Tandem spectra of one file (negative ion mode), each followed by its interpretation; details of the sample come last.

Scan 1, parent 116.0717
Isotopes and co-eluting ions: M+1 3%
strong (>30%): 116.0717 [precursor]
medium (5-30%): 71.0502 [C4H7O- (loss of CH3NO)] 59.0138 [C2H3O2- (loss of C3H7N)] 73.0294 [C3H5O2- (loss of C2H5N)]
weak (<5%): 99.9258 71.0138 [C3H3O2- (loss of C2H7N)] 97.0294 68.9956 75.0087 74.0247 [C2H4NO2- (loss of C3H6)]
Call: Ion C5H10NO2-, likely [M-H]- of C5H11NO2; structure open. (p = 0.96). It comes off at 67 s. Energy setting: 30.

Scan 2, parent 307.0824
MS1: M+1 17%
strong (>30%): 307.0825 [precursor] 179.0715 [C10H11O3- (loss of C5H4O4)] 175.0763 [C11H11O2- (loss of C4H4O5)] 139.0071
medium (5-30%): 263.0925 [C14H15O5- (loss of CO2)] 174.0687 [C11H10O2-•] 156.0580 [C11H8O-•] 59.0138 [C2H3O2-] 200.0479 [C12H8O3-•] 181.0508 [C9H9O4- (loss of C6H6O3)]
Call: The ion is C15H15O7-. (p = 0.93). It comes off at 47 s. Energy setting: 30.

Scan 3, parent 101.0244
strong (>30%): 59.0138 [C2H3O2- (loss of C2H2O)] 61.9883
medium (5-30%): 73.0296 [C3H5O2- (loss of CO)] 98.9558 101.0243 [precursor] 57.0344 [C3H5O- (loss of CO2)] 83.0138 [C4H3O2- (loss of H2O)] 55.0187 [C3H3O- (loss of CH2O2)] 71.0138 [C3H3O2- (loss of CH2O)] 98.9495
Call: The ion is C4H5O3-. (p = 1.00). It comes off at 58 s. Energy setting: 30.

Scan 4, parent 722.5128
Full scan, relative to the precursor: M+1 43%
strong (>30%): 303.2330 [C20H31O2-]
medium (5-30%): 59.0138 [C2H3O2-] 304.2367 61.9883 436.2829 [C21H43NO6P-] 259.2432 [C19H31-] 722.5137 [precursor] 78.9591 [O3P-] 140.0118 [C2H7NO4P-] 196.0376 [C5H11NO5P-]
Call: The ion is C41H73NO7P-. Likely class: Glycerophospholipids. (p = 1.00). It comes off at 678 s. Energy setting: 30.

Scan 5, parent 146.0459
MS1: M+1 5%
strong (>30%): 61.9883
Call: The ion is C5H8NO4-. (p = 1.00). It comes off at 53 s. Energy setting: 30.

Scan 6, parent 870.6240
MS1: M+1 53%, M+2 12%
strong (>30%): 305.2486 [C20H33O2-] 283.2643 [C18H35O2-]
medium (5-30%): 306.2519 796.5864 [C45H83NO8P- (loss of C3H6O2)] 168.0430 [C4H11NO4P-] 797.5851 284.2674 78.9591 [O3P-]
Call: Level 3: PC 18:0_20:3 | C46H86NO8P | [M+CH3COO]-. It comes off at 547 s. Energy setting: 30.

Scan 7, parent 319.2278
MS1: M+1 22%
strong (>30%): 59.0138 [C2H3O2-] 115.0401 [C5H7O3-] 141.0169 226.9870
medium (5-30%): 227.9875 301.2168 [C20H29O2- (loss of H2O)] 257.2281 [C19H29- (loss of CH2O3)] 228.9839 203.1803 [C15H23- (loss of C5H8O3)] 319.2273 [precursor]
Call: The ion is C20H31O3-. Likely class: Fatty Acyls. (p = 0.99). It comes off at 80 s. Energy setting: 30.

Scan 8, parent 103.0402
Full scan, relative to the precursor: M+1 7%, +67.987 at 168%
strong (>30%): 103.0401 [precursor] 59.0138 [C2H3O2- (loss of C2H4O)] 57.0345 [C3H5O- (loss of CH2O2)] 101.0608
medium (5-30%): 61.9883 73.0296 [C3H5O2- (loss of CH2O)]
weak (<5%): 101.0244 85.0293 [C4H5O2- (loss of H2O)]
Call: The ion is C4H7O3-. (p = 0.99). It comes off at 52 s. Energy setting: 30.

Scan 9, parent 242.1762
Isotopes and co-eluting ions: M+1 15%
strong (>30%): 242.1761 [precursor] 225.1497 [C13H21O3- (loss of NH3)]
medium (5-30%): 181.1599 [C12H21O- (loss of CH3NO2)] 226.1532
weak (<5%): 224.1654 [C13H22NO2- (loss of H2O)] 154.9473 172.9577 59.0138 [C2H3O2- (loss of C11H21NO)] 87.0088 [C3H3O3- (loss of C10H21N)] 182.1630
Call: Ion C13H24NO3-, likely [M-H]- of C13H25NO3; structure open. Likely class: Fatty Acyls. (p = 0.96). It comes off at 53 s. Energy setting: 30.
Structure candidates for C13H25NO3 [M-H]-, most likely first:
11% 13-amino-13-oxotridecanoic acid, NC(=O)CCCCCCCCCCCC(=O)O (in silico)
89% something else

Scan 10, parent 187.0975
strong (>30%): 107.0502 [C7H7O- (loss of C2H8O3)] 79.9573
medium (5-30%): 80.9652 108.0535
Call: Ion C9H15O4-, likely [M-H]- of C9H16O4; structure open. (p = 0.96). It comes off at 48 s. Energy setting: 30.
Structure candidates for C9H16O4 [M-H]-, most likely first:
9% 3,4-dimethylheptanedioic acid, CC(CCC(=O)O)C(C)CC(=O)O
5% Azelaic acid, O=C(O)CCCCCCCC(=O)O
86% something else

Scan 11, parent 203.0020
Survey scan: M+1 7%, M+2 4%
strong (>30%): 123.0451 [C7H7O2- (loss of SO3)] 203.0019 [precursor]
medium (5-30%): 79.9574 124.0484 80.9651 [HO3S- (loss of C7H6O2)]
Call: Ion C7H7O5S-, likely [M-H]- of C7H8O5S; structure open. Likely class: Organic sulfuric acids and derivatives. (p = 1.00). It comes off at 45 s. Energy setting: 30.

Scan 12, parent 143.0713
strong (>30%): 59.0138 [C2H3O2- (loss of C5H8O)]
medium (5-30%): 61.9883 60.0172
Call: The ion is C7H11O3-. (p = 0.98). It comes off at 739 s. Energy setting: 30.

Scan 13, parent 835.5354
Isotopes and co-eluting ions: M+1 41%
strong (>30%): 255.2331 [C16H31O2-] 241.0119 [C6H10O8P-] 281.2486 [C18H33O2-] 835.5342 [precursor] 253.2174 [C16H29O2-] 283.2642 [C18H35O2-] 152.9957 [C3H6O5P-] 78.9590 [O3P-] 223.0011 [C6H8O7P-]
medium (5-30%): 282.2520
Call: phosphatidylinositol; PI 34:1; C43H81O13P; [M-H]-. It comes off at 521 s. Energy setting: 30.

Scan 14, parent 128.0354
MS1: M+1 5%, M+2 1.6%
strong (>30%): 128.0353 [precursor]
medium (5-30%): 59.0138 [C2H3O2- (loss of C3H3NO)] 85.0295 [C4H5O2- (loss of HNCO)]
weak (<5%): 98.9560 83.0503 111.0452 82.0300 [C4H4NO- (loss of CH2O2)] 85.0659 125.8998 84.0454 [C4H6NO- (loss of CO2)]
Call: The ion is C5H6NO3-. (p = 1.00). It comes off at 47 s. Energy setting: 30.

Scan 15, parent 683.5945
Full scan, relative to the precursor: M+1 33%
strong (>30%): 59.0138 [C2H3O2-] 623.5735 [C38H75N2O4- (loss of C2H4O2)]
medium (5-30%): 341.3174 [C20H41N2O2-] 624.5771 61.9883 124.9913 339.3017 [C20H39N2O2-]
weak (<5%): 342.3193
Call: The ion is best explained as C40H79N2O6-. It comes off at 480 s. Energy setting: 30.

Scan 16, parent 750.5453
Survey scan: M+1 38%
strong (>30%): 303.2331 [C20H31O2-]
medium (5-30%): 61.9883 304.2366 464.3148 [C23H47NO6P-] 59.0138 [C2H3O2-] 750.5438 [precursor] 259.2434 [C19H31-] 78.9589 [O3P-] 140.0123 [C2H7NO4P-] 196.0376 [C5H11NO5P-]
Call: The ion is C43H77NO7P-. Likely class: Glycerophospholipids. (p = 1.00). It comes off at 798 s. Energy setting: 30.

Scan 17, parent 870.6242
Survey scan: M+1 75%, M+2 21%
strong (>30%): 305.2486 [C20H33O2-] 283.2643 [C18H35O2-]
medium (5-30%): 306.2521 796.5857 [C45H83NO8P- (loss of C3H6O2)] 797.5886 284.2679 168.0430 [C4H11NO4P-] 78.9590 [O3P-]
weak (<5%): 61.9883
Call: Head-group and chain ions give phosphatidylcholine: PC 18:0_20:3, C46H86NO8P, [M+CH3COO]-. It comes off at 568 s. Energy setting: 30.

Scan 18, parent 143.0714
strong (>30%): 59.0138 [C2H3O2- (loss of C5H8O)]
medium (5-30%): 61.9883 60.0171
Call: The ion is C7H11O3-. (p = 0.98). It comes off at 765 s. Energy setting: 30.

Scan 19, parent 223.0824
strong (>30%): 59.0138 [C2H3O2- (loss of C6H12O5)] 141.0169
Call: The ion is C8H15O7-. (p = 1.00). It comes off at 58 s. Energy setting: 30.
Structure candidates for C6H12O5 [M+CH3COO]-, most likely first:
48% Rhamnose, CC1OC(O)C(O)C(O)C1O
8% 1,5-anhydro-glucitol, OCC1OCC(O)C(O)C1O
44% something else

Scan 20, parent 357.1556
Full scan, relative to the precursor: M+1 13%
strong (>30%): 163.0612 [C6H11O5- (loss of C11H14O3)] 297.1344 [C15H21O6- (loss of C2H4O2)] 61.9883 59.0138 [C2H3O2-] 101.0244 [C4H5O3-]
medium (5-30%): 194.9397 71.0137 [C3H3O2-] 73.0294 [C3H5O2-] 85.0295 [C4H5O2-] 276.9430
Call: The ion is C17H25O8-. (p = 1.00). It comes off at 63 s. Energy setting: 30.

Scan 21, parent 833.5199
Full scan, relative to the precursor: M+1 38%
strong (>30%): 279.2331 [C18H31O2-] 255.2332 [C16H31O2-] 241.0119 [C6H10O8P-] 833.5209 [precursor] 78.9590 [O3P-]
medium (5-30%): 152.9958 [C3H6O5P-] 280.2363 281.2489 [C18H33O2-] 391.2258 [C19H36O6P-] 223.0017 [C6H8O7P-]
Call: phosphatidylinositol; PI 16:0_18:2; C43H79O13P; [M-H]-. It comes off at 496 s. Energy setting: 30.

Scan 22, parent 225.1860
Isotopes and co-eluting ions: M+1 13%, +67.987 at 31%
strong (>30%): 59.0138 [C2H3O2- (loss of C12H22)]
medium (5-30%): 225.1860 [precursor] 141.0167
Call: The ion is C14H25O2-. Likely class: Fatty Acyls. (p = 0.93). It comes off at 95 s. Energy setting: 30.
Structure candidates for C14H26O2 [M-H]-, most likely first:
25% 7E-Dodecenyl acetate, CCCCC=CCCCCCCOC(C)=O
75% something else

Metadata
Organism or sample type: Homo sapiens
Mass spectrometer: Thermo Q Exactive Orbitrap
Material: blood serum
Clinical group: healthy control
This injection: sample source: Blood serum; treatment: C; chromatography: Reversed phase; ACQUITY UPLC BEH C18 (50 x 2.1 mm, 1.7 µm)
Project: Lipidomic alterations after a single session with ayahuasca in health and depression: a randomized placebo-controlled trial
